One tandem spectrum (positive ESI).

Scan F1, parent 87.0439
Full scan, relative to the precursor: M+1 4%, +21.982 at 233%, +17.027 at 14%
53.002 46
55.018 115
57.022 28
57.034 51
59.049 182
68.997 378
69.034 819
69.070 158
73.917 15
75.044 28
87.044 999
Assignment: Fragments: 69.034 C4H5O+, 59.049 C3H7O+, 57.034 C3H5O+, 55.018 C3H3O+, 53.002 C3HO+. The ion is C4H7O2+. Confidence 0.95. RT 43 s. Collision energy 60.

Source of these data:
Source: Cormus domestica
MS platform: Thermo Q Exactive Orbitrap
Preparation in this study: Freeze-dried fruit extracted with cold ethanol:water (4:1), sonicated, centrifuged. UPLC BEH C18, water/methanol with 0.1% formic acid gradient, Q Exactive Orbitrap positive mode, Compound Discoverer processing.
Method: positive mode, data-dependent top5 MS2
Time: T1 (harvest ripening stage 1)
Material: fruit
Extract: ethanol:water 4:1
This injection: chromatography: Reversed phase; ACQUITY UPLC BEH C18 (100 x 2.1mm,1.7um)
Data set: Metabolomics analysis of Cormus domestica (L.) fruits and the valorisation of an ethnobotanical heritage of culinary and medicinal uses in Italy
